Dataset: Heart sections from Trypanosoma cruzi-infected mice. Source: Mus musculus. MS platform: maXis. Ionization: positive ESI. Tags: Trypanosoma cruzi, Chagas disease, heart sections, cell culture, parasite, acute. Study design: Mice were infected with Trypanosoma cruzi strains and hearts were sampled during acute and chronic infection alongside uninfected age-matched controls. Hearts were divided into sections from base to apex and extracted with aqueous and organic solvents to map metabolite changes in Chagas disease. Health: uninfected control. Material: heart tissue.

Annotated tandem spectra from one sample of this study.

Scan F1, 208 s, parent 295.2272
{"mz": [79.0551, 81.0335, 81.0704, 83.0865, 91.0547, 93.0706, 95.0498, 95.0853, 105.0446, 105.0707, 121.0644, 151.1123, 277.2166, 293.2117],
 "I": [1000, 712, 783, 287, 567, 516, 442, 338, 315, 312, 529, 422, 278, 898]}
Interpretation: Ion formula C18H31O3+; adduct and structure open.
Annotated peaks: 79.0551 = C6H7+ | 81.0335 = C5H5O+ | 81.0704 = C6H9+ | 83.0865 = C6H11+ | 91.0547 = C7H7+ | 93.0706 = C7H9+ | 95.0498 = C6H7O+ | 95.0853 = C7H11+ | 105.0707 = C8H9+ | 121.0644 = C8H9O+ | 151.1123 = C10H15O+ | 277.2166 = C18H29O2+ (H2O lost)

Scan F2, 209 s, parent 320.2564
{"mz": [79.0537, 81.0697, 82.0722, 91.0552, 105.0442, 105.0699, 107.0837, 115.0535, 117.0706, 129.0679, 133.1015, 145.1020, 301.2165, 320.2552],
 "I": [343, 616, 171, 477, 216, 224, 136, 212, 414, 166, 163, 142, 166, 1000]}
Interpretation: Ion formula C20H34NO2+; adduct and structure open.
Annotated peaks: 79.0537 = C6H7+ | 81.0697 = C6H9+ | 91.0552 = C7H7+ | 105.0699 = C8H9+ | 115.0535 = C9H7+ | 117.0706 = C9H9+ | 133.1015 = C10H13+ | 145.1020 = C11H13+ | 320.2552 = C20H34NO2+ (precursor)

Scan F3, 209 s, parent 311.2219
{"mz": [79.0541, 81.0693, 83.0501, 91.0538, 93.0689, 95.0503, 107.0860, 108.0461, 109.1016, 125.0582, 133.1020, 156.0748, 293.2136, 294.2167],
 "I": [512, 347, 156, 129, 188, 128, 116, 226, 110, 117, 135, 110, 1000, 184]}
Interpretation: Ion formula probably C18H31O4+.
Annotated peaks: 79.0541 = C6H7+ | 81.0693 = C6H9+ | 83.0501 = C5H7O+ | 91.0538 = C7H7+ | 93.0689 = C7H9+ | 95.0503 = C6H7O+ | 107.0860 = C8H11+ | 109.1016 = C8H13+ | 133.1020 = C10H13+ | 293.2136 = C18H29O3+ (H2O lost)

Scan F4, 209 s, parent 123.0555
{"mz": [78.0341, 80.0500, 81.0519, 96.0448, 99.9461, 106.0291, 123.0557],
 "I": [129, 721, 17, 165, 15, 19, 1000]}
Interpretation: [M+H]+ of C6H6N2O: Nicotinamide, NC(=O)c1cccnc1. Likely class: Pyridines and derivatives.
Annotated peaks: 78.0341 = C5H4N+ (CH3NO lost) | 80.0500 = C5H6N+ (HNCO lost) | 96.0448 = C5H6NO+ (HCN lost) | 123.0557 = C6H7N2O+ (precursor)
Structure candidates for C6H6N2O [M+H]+, most likely first: 0.90 Nicotinamide, NC(=O)c1cccnc1 | 0.10 not listed

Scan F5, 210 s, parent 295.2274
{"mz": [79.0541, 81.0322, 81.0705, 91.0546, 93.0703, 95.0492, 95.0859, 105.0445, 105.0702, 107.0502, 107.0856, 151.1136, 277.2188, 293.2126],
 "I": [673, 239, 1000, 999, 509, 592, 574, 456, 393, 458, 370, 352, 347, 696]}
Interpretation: Ion formula C18H31O3+; adduct and structure open.
Annotated peaks: 79.0541 = C6H7+ | 81.0322 = C5H5O+ | 81.0705 = C6H9+ | 91.0546 = C7H7+ | 93.0703 = C7H9+ | 95.0492 = C6H7O+ | 95.0859 = C7H11+ | 105.0702 = C8H9+ | 107.0502 = C7H7O+ | 107.0856 = C8H11+ | 277.2188 = C18H29O2+ (H2O lost)

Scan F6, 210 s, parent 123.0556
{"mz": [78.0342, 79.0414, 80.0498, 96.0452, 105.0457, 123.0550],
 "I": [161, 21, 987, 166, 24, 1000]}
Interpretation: [M+H]+ of C6H6N2O: Nicotinamide, NC(=O)c1cccnc1. Likely class: Pyridines and derivatives.
Annotated peaks: 78.0342 = C5H4N+ (CH3NO lost) | 80.0498 = C5H6N+ (HNCO lost) | 96.0452 = C5H6NO+ (HCN lost) | 123.0550 = C6H7N2O+ (precursor)
Structure candidates for C6H6N2O [M+H]+, most likely first: 0.90 Nicotinamide, NC(=O)c1cccnc1 | 0.10 not listed

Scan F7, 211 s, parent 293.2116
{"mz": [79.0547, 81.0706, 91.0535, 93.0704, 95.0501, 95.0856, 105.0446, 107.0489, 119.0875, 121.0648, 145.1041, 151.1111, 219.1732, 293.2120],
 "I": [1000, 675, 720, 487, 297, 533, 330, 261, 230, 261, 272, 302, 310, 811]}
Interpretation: Ion formula C18H29O3+; adduct and structure open.
Annotated peaks: 79.0547 = C6H7+ | 81.0706 = C6H9+ | 91.0535 = C7H7+ | 93.0704 = C7H9+ | 95.0501 = C6H7O+ | 95.0856 = C7H11+ | 107.0489 = C7H7O+ | 121.0648 = C8H9O+ | 151.1111 = C10H15O+ | 219.1732 = C15H23O+ (C3H6O2 lost) | 293.2120 = C18H29O3+ (precursor)

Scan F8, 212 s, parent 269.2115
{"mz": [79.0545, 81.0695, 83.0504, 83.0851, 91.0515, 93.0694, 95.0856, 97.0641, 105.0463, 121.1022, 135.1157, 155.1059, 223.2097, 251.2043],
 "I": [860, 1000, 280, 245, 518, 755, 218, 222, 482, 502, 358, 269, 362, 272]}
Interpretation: Ion formula C16H29O3+; adduct and structure open.
Annotated peaks: 79.0545 = C6H7+ | 81.0695 = C6H9+ | 83.0504 = C5H7O+ | 83.0851 = C6H11+ | 93.0694 = C7H9+ | 95.0856 = C7H11+ | 97.0641 = C6H9O+ | 121.1022 = C9H13+ | 135.1157 = C10H15+ | 155.1059 = C9H15O2+

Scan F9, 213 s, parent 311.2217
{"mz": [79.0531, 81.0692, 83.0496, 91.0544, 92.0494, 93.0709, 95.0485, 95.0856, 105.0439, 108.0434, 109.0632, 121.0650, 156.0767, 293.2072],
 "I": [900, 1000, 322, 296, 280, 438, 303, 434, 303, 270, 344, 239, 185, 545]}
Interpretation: Ion formula C18H31O4+; adduct and structure open.
Annotated peaks: 79.0531 = C6H7+ | 81.0692 = C6H9+ | 83.0496 = C5H7O+ | 91.0544 = C7H7+ | 93.0709 = C7H9+ | 95.0485 = C6H7O+ | 95.0856 = C7H11+ | 121.0650 = C8H9O+

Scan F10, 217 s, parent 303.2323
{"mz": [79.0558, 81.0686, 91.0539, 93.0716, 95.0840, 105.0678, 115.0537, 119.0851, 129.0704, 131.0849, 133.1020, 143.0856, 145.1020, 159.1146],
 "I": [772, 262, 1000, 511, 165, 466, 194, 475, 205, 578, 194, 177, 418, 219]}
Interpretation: Ion formula C20H31O2+; adduct and structure open.
Annotated peaks: 79.0558 = C6H7+ | 81.0686 = C6H9+ | 91.0539 = C7H7+ | 93.0716 = C7H9+ | 115.0537 = C9H7+ | 119.0851 = C9H11+ | 129.0704 = C10H9+ | 131.0849 = C10H11+ | 133.1020 = C10H13+ | 143.0856 = C11H11+ | 145.1020 = C11H13+

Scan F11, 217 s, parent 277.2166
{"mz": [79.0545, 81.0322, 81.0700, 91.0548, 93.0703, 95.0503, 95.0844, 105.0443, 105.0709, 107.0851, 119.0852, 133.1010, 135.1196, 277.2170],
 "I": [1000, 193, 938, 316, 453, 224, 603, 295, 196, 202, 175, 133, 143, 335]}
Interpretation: Ion formula C18H29O2+; adduct and structure open.
Annotated peaks: 79.0545 = C6H7+ | 81.0322 = C5H5O+ | 81.0700 = C6H9+ | 91.0548 = C7H7+ | 93.0703 = C7H9+ | 95.0503 = C6H7O+ | 95.0844 = C7H11+ | 105.0709 = C8H9+ | 107.0851 = C8H11+ | 119.0852 = C9H11+ | 133.1010 = C10H13+ | 277.2170 = C18H29O2+ (precursor)

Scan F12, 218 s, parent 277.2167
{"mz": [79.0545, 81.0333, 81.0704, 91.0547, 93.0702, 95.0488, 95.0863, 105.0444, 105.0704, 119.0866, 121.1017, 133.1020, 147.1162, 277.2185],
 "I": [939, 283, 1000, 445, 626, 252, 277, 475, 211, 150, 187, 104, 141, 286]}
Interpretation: Ion formula C18H29O2+; adduct and structure open.
Annotated peaks: 79.0545 = C6H7+ | 81.0333 = C5H5O+ | 81.0704 = C6H9+ | 91.0547 = C7H7+ | 93.0702 = C7H9+ | 95.0488 = C6H7O+ | 95.0863 = C7H11+ | 105.0704 = C8H9+ | 119.0866 = C9H11+ | 121.1017 = C9H13+ | 133.1020 = C10H13+ | 147.1162 = C11H15+ | 277.2185 = C18H29O2+ (precursor)

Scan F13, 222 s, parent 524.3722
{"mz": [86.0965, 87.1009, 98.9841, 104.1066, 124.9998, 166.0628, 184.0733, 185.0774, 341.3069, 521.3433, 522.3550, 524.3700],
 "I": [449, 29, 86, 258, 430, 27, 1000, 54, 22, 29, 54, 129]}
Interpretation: [M+H]+ of LPC 18:0, C26H54NO7P (rule-based lipid annotation). Branching and the place of the chain on the backbone are not determined.
Annotated peaks: 86.0965 = C5H12N+ | 98.9841 = H4O4P+ | 104.1066 = C5H14NO+ | 124.9998 = C2H6O4P+ | 184.0733 = C5H15NO4P+ | 524.3700 = C26H55NO7P+ (precursor)

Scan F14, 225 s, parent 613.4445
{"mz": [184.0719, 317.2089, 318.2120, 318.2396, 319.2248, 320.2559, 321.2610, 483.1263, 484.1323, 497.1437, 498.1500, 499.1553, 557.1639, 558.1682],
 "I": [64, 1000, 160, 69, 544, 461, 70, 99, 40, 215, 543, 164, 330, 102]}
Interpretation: Unknown.

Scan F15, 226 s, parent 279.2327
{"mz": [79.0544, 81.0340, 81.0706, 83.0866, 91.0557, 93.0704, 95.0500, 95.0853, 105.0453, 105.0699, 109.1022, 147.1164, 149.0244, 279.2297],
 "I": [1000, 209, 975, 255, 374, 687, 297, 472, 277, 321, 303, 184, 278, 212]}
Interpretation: Ion formula C18H31O2+; adduct and structure open.
Annotated peaks: 79.0544 = C6H7+ | 81.0340 = C5H5O+ | 81.0706 = C6H9+ | 83.0866 = C6H11+ | 91.0557 = C7H7+ | 93.0704 = C7H9+ | 95.0500 = C6H7O+ | 95.0853 = C7H11+ | 105.0699 = C8H9+ | 109.1022 = C8H13+ | 147.1164 = C11H15+ | 279.2297 = C18H31O2+ (precursor)

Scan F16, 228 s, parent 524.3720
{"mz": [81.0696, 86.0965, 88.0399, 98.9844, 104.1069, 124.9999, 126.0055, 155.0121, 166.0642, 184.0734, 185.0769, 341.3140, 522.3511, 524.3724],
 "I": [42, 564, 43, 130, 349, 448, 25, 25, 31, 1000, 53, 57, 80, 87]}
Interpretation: LPC 18:0, C26H54NO7P, [M+H]+; lysophosphatidylcholine by its class-specific fragments.
Annotated peaks: 81.0696 = C6H9+ | 86.0965 = C5H12N+ | 88.0399 = C3H6NO2+ | 98.9844 = H4O4P+ | 104.1069 = C5H14NO+ | 124.9999 = C2H6O4P+ | 184.0734 = C5H15NO4P+ | 524.3724 = C26H55NO7P+ (precursor)

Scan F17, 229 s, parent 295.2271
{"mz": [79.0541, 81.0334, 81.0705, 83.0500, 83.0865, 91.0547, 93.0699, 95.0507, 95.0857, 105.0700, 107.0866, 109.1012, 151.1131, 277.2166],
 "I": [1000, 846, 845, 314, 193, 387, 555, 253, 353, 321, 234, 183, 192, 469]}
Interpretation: Ion formula probably C18H31O3+.
Annotated peaks: 79.0541 = C6H7+ | 81.0334 = C5H5O+ | 81.0705 = C6H9+ | 83.0500 = C5H7O+ | 83.0865 = C6H11+ | 91.0547 = C7H7+ | 93.0699 = C7H9+ | 95.0507 = C6H7O+ | 95.0857 = C7H11+ | 105.0700 = C8H9+ | 107.0866 = C8H11+ | 109.1012 = C8H13+ | 151.1131 = C10H15O+ | 277.2166 = C18H29O2+ (H2O lost)

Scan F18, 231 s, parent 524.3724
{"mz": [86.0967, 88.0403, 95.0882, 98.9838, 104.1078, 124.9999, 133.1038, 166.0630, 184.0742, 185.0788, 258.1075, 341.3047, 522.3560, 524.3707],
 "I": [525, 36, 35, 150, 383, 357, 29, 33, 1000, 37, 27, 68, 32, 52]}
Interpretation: Lipid: LPC 18:0 (C26H54NO7P, [M+H]+).
Annotated peaks: 86.0967 = C5H12N+ | 98.9838 = H4O4P+ | 104.1078 = C5H14NO+ | 124.9999 = C2H6O4P+ | 341.3047 = C21H41O3+ | 524.3707 = C26H55NO7P+ (precursor)

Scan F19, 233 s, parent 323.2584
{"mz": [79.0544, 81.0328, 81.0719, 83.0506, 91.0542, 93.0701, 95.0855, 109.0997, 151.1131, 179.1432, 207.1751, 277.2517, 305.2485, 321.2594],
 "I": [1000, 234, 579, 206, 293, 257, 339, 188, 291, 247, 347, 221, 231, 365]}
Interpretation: Ion formula C20H35O3+; adduct and structure open.
Annotated peaks: 79.0544 = C6H7+ | 81.0328 = C5H5O+ | 83.0506 = C5H7O+ | 91.0542 = C7H7+ | 93.0701 = C7H9+ | 95.0855 = C7H11+ | 109.0997 = C8H13+ | 151.1131 = C10H15O+ | 179.1432 = C12H19O+ | 207.1751 = C14H23O+ | 277.2517 = C19H33O+ (CH2O2 lost) | 305.2485 = C20H33O2+ (H2O lost)
Structure candidates for C20H34O3 [M+H]+, most likely first: 0.21 7-(5-nonylfuran-2-yl)heptanoic acid, CCCCCCCCCc1ccc(CCCCCCC(=O)O)o1 | 0.06 CCCCCc1oc(CCCCCCCCC(=O)O)c(C)c1C | 0.05 7-(5-heptyl-3,4-dimethylfuran-2-yl)heptanoic acid, CCCCCCCc1oc(CCCCCCC(=O)O)c(C)c1C | 0.68 not listed

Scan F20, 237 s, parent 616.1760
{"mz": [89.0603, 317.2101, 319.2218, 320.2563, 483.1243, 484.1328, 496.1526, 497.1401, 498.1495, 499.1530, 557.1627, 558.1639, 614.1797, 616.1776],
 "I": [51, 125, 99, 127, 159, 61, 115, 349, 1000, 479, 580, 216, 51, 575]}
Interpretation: Unknown.

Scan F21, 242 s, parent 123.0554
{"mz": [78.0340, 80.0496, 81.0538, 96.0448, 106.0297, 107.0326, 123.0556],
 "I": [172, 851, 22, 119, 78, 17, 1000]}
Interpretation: [M+H]+ of C6H6N2O: Nicotinamide, NC(=O)c1cccnc1. Likely class: Pyridines and derivatives.
Annotated peaks: 78.0340 = C5H4N+ (CH3NO lost) | 80.0496 = C5H6N+ (HNCO lost) | 96.0448 = C5H6NO+ (HCN lost) | 106.0297 = C6H4NO+ (NH3 lost) | 123.0556 = C6H7N2O+ (precursor)
Structure candidates for C6H6N2O [M+H]+, most likely first: 0.91 Nicotinamide, NC(=O)c1cccnc1 | 0.09 not listed

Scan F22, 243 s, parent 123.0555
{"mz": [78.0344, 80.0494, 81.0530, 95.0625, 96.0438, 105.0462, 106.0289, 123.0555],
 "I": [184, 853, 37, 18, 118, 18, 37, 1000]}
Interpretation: [M+H]+ of C6H6N2O: Nicotinamide, NC(=O)c1cccnc1. Likely class: Pyridines and derivatives.
Annotated peaks: 78.0344 = C5H4N+ (CH3NO lost) | 80.0494 = C5H6N+ (HNCO lost) | 96.0438 = C5H6NO+ (HCN lost) | 106.0289 = C6H4NO+ (NH3 lost) | 123.0555 = C6H7N2O+ (precursor)
Structure candidates for C6H6N2O [M+H]+, most likely first: 0.90 Nicotinamide, NC(=O)c1cccnc1 | 0.10 not listed

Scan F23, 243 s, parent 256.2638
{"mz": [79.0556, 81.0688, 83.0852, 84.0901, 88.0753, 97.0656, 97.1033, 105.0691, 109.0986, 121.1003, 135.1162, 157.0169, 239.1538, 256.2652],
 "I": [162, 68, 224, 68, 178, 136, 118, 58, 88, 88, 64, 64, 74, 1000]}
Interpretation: Ion C16H34NO+, likely [M+H]+ of C16H33NO; structure open.
Annotated peaks: 79.0556 = C6H7+ | 81.0688 = C6H9+ | 83.0852 = C6H11+ | 88.0753 = C4H10NO+ | 97.0656 = C6H9O+ | 121.1003 = C9H13+ | 135.1162 = C10H15+ | 256.2652 = C16H34NO+ (precursor)

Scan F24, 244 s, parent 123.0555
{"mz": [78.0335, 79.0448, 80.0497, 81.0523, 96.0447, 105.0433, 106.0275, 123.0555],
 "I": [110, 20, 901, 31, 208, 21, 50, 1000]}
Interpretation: [M+H]+ of C6H6N2O: Nicotinamide, NC(=O)c1cccnc1. Likely class: Pyridines and derivatives.
Annotated peaks: 78.0335 = C5H4N+ (CH3NO lost) | 80.0497 = C5H6N+ (HNCO lost) | 96.0447 = C5H6NO+ (HCN lost) | 106.0275 = C6H4NO+ (NH3 lost) | 123.0555 = C6H7N2O+ (precursor)
Structure candidates for C6H6N2O [M+H]+, most likely first: 0.91 Nicotinamide, NC(=O)c1cccnc1 | 0.09 not listed

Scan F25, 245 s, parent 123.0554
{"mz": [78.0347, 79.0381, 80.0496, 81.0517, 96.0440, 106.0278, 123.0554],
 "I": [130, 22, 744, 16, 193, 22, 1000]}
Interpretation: [M+H]+ of C6H6N2O: Nicotinamide, NC(=O)c1cccnc1. Likely class: Pyridines and derivatives.
Annotated peaks: 78.0347 = C5H4N+ (CH3NO lost) | 80.0496 = C5H6N+ (HNCO lost) | 96.0440 = C5H6NO+ (HCN lost) | 123.0554 = C6H7N2O+ (precursor)
Structure candidates for C6H6N2O [M+H]+, most likely first: 0.91 Nicotinamide, NC(=O)c1cccnc1 | 0.09 not listed

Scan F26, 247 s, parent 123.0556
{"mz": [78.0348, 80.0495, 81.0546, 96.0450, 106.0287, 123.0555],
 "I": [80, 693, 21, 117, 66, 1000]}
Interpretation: [M+H]+ of C6H6N2O: Nicotinamide, NC(=O)c1cccnc1. Likely class: Pyridines and derivatives.
Annotated peaks: 78.0348 = C5H4N+ (CH3NO lost) | 80.0495 = C5H6N+ (HNCO lost) | 96.0450 = C5H6NO+ (HCN lost) | 106.0287 = C6H4NO+ (NH3 lost) | 123.0555 = C6H7N2O+ (precursor)
Structure candidates for C6H6N2O [M+H]+, most likely first: 0.90 Nicotinamide, NC(=O)c1cccnc1 | 0.10 not listed

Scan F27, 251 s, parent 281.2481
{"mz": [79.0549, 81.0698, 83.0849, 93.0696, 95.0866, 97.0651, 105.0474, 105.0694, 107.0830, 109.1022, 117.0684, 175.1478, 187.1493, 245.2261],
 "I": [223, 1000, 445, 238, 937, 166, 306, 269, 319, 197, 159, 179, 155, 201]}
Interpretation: Ion formula C18H33O2+; adduct and structure open.
Annotated peaks: 79.0549 = C6H7+ | 81.0698 = C6H9+ | 83.0849 = C6H11+ | 93.0696 = C7H9+ | 95.0866 = C7H11+ | 97.0651 = C6H9O+ | 105.0694 = C8H9+ | 109.1022 = C8H13+ | 117.0684 = C9H9+ | 245.2261 = C18H29+ (2 H2O lost)

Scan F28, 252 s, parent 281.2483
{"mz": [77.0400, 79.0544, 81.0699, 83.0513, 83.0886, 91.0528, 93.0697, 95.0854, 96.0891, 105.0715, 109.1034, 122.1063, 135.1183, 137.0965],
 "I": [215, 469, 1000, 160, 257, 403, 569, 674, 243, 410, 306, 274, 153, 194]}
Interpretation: Ion formula C18H33O2+; adduct and structure open.
Annotated peaks: 77.0400 = C6H5+ | 79.0544 = C6H7+ | 81.0699 = C6H9+ | 91.0528 = C7H7+ | 93.0697 = C7H9+ | 95.0854 = C7H11+ | 105.0715 = C8H9+ | 135.1183 = C10H15+ | 137.0965 = C9H13O+

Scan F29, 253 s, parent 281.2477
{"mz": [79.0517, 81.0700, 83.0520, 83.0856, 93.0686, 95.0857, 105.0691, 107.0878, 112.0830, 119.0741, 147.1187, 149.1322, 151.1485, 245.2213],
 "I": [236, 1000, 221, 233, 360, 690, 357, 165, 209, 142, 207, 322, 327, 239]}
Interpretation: Ion formula C18H33O2+; adduct and structure open.
Annotated peaks: 81.0700 = C6H9+ | 83.0856 = C6H11+ | 93.0686 = C7H9+ | 95.0857 = C7H11+ | 105.0691 = C8H9+ | 149.1322 = C11H17+ | 151.1485 = C11H19+

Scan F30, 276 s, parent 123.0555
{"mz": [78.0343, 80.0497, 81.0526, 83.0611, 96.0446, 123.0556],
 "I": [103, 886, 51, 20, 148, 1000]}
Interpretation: [M+H]+ of C6H6N2O: Nicotinamide, NC(=O)c1cccnc1. Likely class: Pyridines and derivatives.
Annotated peaks: 78.0343 = C5H4N+ (CH3NO lost) | 80.0497 = C5H6N+ (HNCO lost) | 96.0446 = C5H6NO+ (HCN lost) | 123.0556 = C6H7N2O+ (precursor)
Structure candidates for C6H6N2O [M+H]+, most likely first: 0.90 Nicotinamide, NC(=O)c1cccnc1 | 0.10 not listed
